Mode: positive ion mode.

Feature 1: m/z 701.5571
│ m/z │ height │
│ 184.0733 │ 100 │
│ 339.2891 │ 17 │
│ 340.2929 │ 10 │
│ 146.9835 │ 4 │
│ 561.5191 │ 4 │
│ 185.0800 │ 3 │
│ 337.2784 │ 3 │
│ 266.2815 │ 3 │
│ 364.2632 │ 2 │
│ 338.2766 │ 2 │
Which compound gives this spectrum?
Ion C39H78N2O6P+, likely [M+H]+ of C39H77N2O6P; structure open. Confidence 0.90. Elutes at 7.3 min.
Assigned peaks: 146.9835 = C4H4O4P+; 339.2891 = C21H39O3+

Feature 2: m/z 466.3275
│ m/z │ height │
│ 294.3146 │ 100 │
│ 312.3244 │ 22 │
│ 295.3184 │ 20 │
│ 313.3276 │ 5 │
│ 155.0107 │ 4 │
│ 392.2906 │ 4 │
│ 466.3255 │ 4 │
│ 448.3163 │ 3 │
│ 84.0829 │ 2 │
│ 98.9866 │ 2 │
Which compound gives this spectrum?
Lipid LPE O-18:1 (C23H48NO6P, [M+H]+), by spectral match. Double-bond position and branching are not determined. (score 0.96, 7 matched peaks). Elutes at 7.6 min.
Assigned peaks: 155.0107 = C3H8O5P+; 294.3146 = C20H40N+; 466.3255 = precursor

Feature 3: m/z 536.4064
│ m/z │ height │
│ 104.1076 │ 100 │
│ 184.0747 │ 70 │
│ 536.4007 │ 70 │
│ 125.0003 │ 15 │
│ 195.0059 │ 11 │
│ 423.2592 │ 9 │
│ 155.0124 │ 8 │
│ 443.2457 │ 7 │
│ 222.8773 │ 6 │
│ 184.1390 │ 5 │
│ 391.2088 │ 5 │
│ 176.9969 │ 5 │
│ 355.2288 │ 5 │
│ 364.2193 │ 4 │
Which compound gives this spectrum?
Not annotated. Elutes at 7.7 min.

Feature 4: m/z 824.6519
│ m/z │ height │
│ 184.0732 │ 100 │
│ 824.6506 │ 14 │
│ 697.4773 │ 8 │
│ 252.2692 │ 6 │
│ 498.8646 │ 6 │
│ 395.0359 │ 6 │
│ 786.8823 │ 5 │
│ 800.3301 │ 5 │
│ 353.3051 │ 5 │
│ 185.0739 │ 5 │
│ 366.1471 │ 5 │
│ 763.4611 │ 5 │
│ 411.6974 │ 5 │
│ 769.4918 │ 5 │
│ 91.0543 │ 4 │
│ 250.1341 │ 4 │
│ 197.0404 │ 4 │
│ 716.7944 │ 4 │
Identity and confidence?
ether phosphatidylcholine; PC O-40:4; C48H90NO7P; [M+H]+. Elutes at 7.9 min.
Assigned peaks: 91.0543 = C7H7+; 252.2692 = C17H34N+; 353.3051 = C22H41O3+; 366.1471 = C18H25NO5P+; 824.6506 = precursor

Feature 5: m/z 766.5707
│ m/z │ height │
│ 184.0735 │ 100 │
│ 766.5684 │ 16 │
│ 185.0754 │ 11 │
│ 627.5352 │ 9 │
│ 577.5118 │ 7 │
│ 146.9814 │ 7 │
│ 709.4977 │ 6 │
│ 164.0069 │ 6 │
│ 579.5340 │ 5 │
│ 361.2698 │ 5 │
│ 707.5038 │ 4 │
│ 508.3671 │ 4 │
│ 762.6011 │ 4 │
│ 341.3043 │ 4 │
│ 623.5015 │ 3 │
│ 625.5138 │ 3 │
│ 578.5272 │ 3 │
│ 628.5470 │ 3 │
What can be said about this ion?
Composition C44H81NO7P+; not identified further. Confidence 0.98. Elutes at 8.3 min.
Assigned peaks: 579.5340 = C37H71O4+; 627.5352 = C41H71O4+; 766.5684 = precursor

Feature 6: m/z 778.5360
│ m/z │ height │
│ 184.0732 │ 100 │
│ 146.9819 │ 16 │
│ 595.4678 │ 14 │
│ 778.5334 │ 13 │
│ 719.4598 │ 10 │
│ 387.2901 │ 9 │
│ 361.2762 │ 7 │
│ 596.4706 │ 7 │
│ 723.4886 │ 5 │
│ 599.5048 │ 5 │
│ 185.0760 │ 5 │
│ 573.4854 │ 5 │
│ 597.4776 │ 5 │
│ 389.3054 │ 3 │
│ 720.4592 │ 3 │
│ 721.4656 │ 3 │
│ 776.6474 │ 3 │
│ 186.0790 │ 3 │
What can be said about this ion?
[M+H]+ of PC 36:6, C44H76NO8P. Confidence 0.97. Elutes at 9.0 min.
Assigned peaks: 387.2901 = C25H39O3+; 595.4678 = C32H68O7P+; 599.5048 = C39H67O4+; 778.5334 = precursor

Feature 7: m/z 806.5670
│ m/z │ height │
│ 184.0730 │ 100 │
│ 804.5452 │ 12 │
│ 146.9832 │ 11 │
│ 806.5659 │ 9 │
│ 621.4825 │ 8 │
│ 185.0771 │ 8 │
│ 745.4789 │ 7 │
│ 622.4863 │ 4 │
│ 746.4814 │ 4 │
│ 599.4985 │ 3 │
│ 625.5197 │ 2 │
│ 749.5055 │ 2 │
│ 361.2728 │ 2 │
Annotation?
Ion C46H81NO8P+, likely [M+H]+ of C46H80NO8P; structure open. Confidence 0.94. Elutes at 9.4 min.
Assigned peaks: 622.4863 = C40H64NO4+; 806.5659 = precursor

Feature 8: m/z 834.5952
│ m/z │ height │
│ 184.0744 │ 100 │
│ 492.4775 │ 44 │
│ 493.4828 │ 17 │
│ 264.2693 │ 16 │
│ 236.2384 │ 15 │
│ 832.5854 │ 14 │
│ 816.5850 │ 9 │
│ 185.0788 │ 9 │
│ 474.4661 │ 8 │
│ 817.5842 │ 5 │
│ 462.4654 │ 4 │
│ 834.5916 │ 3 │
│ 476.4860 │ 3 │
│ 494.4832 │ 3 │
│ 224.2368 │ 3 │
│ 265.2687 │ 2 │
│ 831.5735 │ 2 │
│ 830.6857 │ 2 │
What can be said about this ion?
Fragments are those of a phosphatidylcholine. Mass fits PC 40:6, C48H84NO8P, as [M+H]+. Elutes at 9.7 min.
Assigned peaks: 236.2384 = C16H30N+; 264.2693 = C18H34N+; 474.4661 = C32H60NO+; 492.4775 = C32H62NO2+

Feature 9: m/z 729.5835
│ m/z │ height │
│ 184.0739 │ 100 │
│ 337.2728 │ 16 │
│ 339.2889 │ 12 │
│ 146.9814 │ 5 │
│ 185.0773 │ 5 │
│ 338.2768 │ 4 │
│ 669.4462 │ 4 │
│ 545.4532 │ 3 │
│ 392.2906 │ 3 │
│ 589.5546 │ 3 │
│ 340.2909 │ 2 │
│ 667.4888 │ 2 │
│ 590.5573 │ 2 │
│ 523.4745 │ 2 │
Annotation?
[M+H]+ of SM 36:2;O2, C41H81N2O6P. Confidence 0.92. Elutes at 9.8 min.
Assigned peaks: 337.2728 = C21H37O3+; 339.2889 = C21H39O3+

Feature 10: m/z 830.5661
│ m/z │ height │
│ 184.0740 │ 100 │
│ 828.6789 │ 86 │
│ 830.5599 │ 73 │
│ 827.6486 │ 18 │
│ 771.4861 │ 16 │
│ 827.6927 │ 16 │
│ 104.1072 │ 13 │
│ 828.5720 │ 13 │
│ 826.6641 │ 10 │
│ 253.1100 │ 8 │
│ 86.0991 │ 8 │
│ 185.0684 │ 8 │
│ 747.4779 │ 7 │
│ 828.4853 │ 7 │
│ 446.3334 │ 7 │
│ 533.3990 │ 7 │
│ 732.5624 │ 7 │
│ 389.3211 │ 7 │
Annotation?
PC 40:8, C48H80NO8P, [M+H]+; phosphatidylcholine by its class-specific fragments. Elutes at 10.4 min.
Assigned peaks: 104.1072 = C5H14NO+; 389.3211 = C29H41+

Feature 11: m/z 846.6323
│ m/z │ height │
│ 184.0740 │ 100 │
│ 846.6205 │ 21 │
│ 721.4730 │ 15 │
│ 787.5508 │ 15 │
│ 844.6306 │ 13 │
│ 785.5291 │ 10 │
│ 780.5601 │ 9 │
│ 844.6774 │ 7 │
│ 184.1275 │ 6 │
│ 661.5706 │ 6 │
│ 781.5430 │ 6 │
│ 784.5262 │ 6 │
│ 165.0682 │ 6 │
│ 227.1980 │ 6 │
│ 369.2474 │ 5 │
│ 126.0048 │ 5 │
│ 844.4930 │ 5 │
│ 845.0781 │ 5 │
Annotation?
Lipid: PC O-42:7 (C50H88NO7P, [M+H]+). Elutes at 10.7 min.
Assigned peaks: 165.0682 = C6H14O3P+

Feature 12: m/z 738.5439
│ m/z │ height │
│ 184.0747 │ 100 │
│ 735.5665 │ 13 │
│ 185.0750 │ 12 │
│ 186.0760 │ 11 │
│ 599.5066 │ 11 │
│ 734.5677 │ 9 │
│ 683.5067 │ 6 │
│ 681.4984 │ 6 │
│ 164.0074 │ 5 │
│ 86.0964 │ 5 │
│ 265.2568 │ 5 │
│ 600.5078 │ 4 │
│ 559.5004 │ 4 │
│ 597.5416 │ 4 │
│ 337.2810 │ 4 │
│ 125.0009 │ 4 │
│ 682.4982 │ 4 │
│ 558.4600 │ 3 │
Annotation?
Lipid: PC O-34:5 (C42H76NO7P, [M+H]+). Only the total of carbons and double bonds is known. Elutes at 11.1 min.
Assigned peaks: 86.0964 = C5H12N+; 186.0760 = C8H12NO4+; 599.5066 = C39H67O4+

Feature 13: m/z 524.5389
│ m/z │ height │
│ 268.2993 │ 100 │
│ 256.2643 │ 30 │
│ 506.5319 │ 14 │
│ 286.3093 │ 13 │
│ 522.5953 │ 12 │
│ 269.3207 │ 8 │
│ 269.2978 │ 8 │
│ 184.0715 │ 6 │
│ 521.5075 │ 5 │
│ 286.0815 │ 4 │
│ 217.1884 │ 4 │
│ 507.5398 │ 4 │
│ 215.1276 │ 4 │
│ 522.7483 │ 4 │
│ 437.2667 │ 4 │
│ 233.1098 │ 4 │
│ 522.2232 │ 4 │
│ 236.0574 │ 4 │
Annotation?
Ion C34H70NO2+, likely [M+H]+ of C34H69NO2; structure open. Confidence 0.95. Elutes at 11.5 min.
Ranked candidates for C34H69NO2 [M+H]+: N-[(2S,3R)-3-hydroxyoctadecan-2-yl]hexadecanamide, CCCCCCCCCCCCCCCC(=O)NC(C)C(O)CCCCCCCCCCCCCCC (11%); not listed (89%)
Assigned peaks: 256.2643 = C16H34NO+; 268.2993 = C18H38N+; 269.3207 = C19H41+; 286.3093 = C18H40NO+; 506.5319 = C34H68NO+ (H2O lost)

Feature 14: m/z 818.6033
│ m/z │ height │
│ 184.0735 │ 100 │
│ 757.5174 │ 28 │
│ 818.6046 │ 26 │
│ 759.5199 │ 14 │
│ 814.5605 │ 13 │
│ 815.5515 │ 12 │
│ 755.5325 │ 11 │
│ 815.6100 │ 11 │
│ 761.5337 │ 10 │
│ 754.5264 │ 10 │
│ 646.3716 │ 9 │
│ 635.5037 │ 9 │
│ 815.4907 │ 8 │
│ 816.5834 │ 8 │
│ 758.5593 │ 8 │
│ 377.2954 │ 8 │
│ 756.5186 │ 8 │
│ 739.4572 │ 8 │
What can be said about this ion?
Level 3: PC O-40:7 | C48H84NO7P | [M+H]+. Sum composition; the individual chains are not resolved. Elutes at 12.5 min.
Assigned peaks: 761.5337 = C44H76NO7P+•; 818.6046 = precursor

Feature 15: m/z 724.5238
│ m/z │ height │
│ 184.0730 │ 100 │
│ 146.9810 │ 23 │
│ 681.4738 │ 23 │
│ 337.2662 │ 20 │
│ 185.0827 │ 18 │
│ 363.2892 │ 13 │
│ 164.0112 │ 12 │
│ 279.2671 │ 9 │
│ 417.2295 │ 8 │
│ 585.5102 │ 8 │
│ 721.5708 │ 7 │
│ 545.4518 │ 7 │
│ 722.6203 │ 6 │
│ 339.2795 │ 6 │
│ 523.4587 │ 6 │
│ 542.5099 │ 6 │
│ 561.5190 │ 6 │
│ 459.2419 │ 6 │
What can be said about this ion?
Composition C39H76NNaO7P+; not identified further. This ion alone may not settle the call. Confidence 0.97. Elutes at 12.8 min.
Assigned peaks: 146.9810 = C2H5NaO4P+; 279.2671 = C17H36NaO+; 363.2892 = C23H39O3+

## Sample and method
Organism: Homo sapiens
Acquired on: maXis
This injection: clinical group: cystic fibrosis; material: sputum; extract: ethyl acetate and methanol; method: Bruker maXis Impact II, C18 reversed-phase LC-MS/MS
Project: Longitudinal CF Sputum Samples
MassIVE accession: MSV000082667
